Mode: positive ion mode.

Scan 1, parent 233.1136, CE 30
{55.0546, 3} [C4H7+],
{70.0288, 14} [C3H4NO+],
{70.0652, 13} [C4H8N+],
{72.0808, 64} [C4H10N+],
{74.0237, 4} [C2H4NO2+],
{84.0811, 6} [C5H10N+],
{88.0397, 36} [C3H6NO2+],
{110.0237, 3} [C5H4NO2+],
{116.0706, 5} [C5H10NO2+],
{118.0861, 53} [C5H12NO2+],
{127.0863, 14} [C6H11N2O+],
{142.0863, 9} [C7H12NO2+ (loss of C2H5NO3)],
{152.0706, 46} [C8H10NO2+ (loss of CH7NO3)],
{169.0976, 5} [C8H13N2O2+ (loss of CH2O2 + H2O)],
{170.0816, 6} [C8H12NO3+ (loss of CH5NO2)],
{173.0923, 4} [C7H13N2O3+ (loss of C2H4O2)],
{187.1078, 100} [C8H15N2O3+ (loss of CH2O2)],
{198.0761, 48} [C9H12NO4+ (loss of H2O + NH3)],
{213.1236, 4},
{215.1035, 16} [C9H15N2O4+ (loss of H2O)],
{233.1137, 30} [precursor]
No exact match. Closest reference: aspartylleucine, CC(C)CC(NC(=O)C(N)CC(=O)O)C(=O)O ([M+H]+ 247.1288), shifted by -14.0157 (-CH2). 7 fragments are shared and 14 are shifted. Formula C9H16N2O5, [M+H]+. Most simply one CH2 fewer (demethylated form or lower homolog), position undetermined. The link is tentative. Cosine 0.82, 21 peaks. Eluted at 140 s.

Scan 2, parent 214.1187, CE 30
{70.0652, 5} [C4H8N+],
{72.0812, 5} [C4H10N+],
{84.0812, 4} [C5H10N+],
{99.0919, 4} [C5H11N2+],
{114.0661, 4} [C4H8N3O+],
{127.0866, 36} [C6H11N2O+ (loss of C3H5NO2)],
{155.0814, 12} [C7H11N2O2+ (loss of C2H5NO)],
{168.0669, 3},
{168.1132, 55} [C8H14N3O+ (loss of CH2O2)],
{196.0611, 4},
{196.1096, 4},
{197.0921, 80} [C9H13N2O3+ (loss of NH3)],
{197.1127, 4},
{209.8197, 3},
{214.1188, 100} [precursor]
Ion formula C9H16N3O3+; adduct and structure open. Likely class: Carboxylic acids and derivatives. Possibly formed in the source. Eluted at 140 s.

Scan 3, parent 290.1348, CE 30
{55.0545, 3},
{70.0288, 21} [C3H4NO+],
{70.0651, 6} [C4H8N+],
{72.0808, 100} [C4H10N+],
{74.0238, 6} [C2H4NO2+],
{84.0452, 4},
{84.0812, 6} [C5H10N+],
{85.0399, 5} [C3H5N2O+],
{86.0967, 6} [C5H12N+],
{88.0398, 11} [C3H6NO2+],
{99.0556, 6} [C4H7N2O+],
{100.0394, 5} [C4H6NO2+],
{116.0704, 3},
{117.0661, 4},
{118.0862, 74} [C5H12NO2+],
{127.0502, 31} [C5H7N2O2+],
{128.0342, 4},
{129.1022, 33} [C6H13N2O+],
{136.0759, 4},
{145.0607, 39} [C5H9N2O3+],
{157.0976, 5} [C7H13N2O2+],
{173.0558, 58} [C6H9N2O4+],
{175.1075, 32} [C7H15N2O3+],
{191.0667, 4} [C6H11N2O5+ (loss of C5H9NO)],
{209.0922, 4} [C10H13N2O3+ (loss of CH7NO3)],
{226.1187, 66} [C10H16N3O3+ (loss of CH2O2 + H2O)],
{244.1291, 10} [C10H18N3O4+ (loss of CH2O2)],
{254.1133, 12} [C11H16N3O4+ (loss of 2 H2O)],
{272.1244, 22} [C11H18N3O5+ (loss of H2O)],
{290.1358, 30} [precursor]
Ion C11H20N3O6+, likely [M+H]+ of C11H19N3O6; structure open. Eluted at 140 s.
Ranked candidates for C11H19N3O6 [M+H]+: Asp-Gly-Val, CC(C)C(NC(=O)CNC(=O)C(N)CC(=O)O)C(=O)O (14%); CC(C)C(NC(=O)CNC(=O)CC(N)C(=O)O)C(=O)O (in silico) (4%); none of these (82%)

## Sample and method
Mass spectrometer: Thermo Q Exactive Orbitrap
Run type: pooled QC
Sample: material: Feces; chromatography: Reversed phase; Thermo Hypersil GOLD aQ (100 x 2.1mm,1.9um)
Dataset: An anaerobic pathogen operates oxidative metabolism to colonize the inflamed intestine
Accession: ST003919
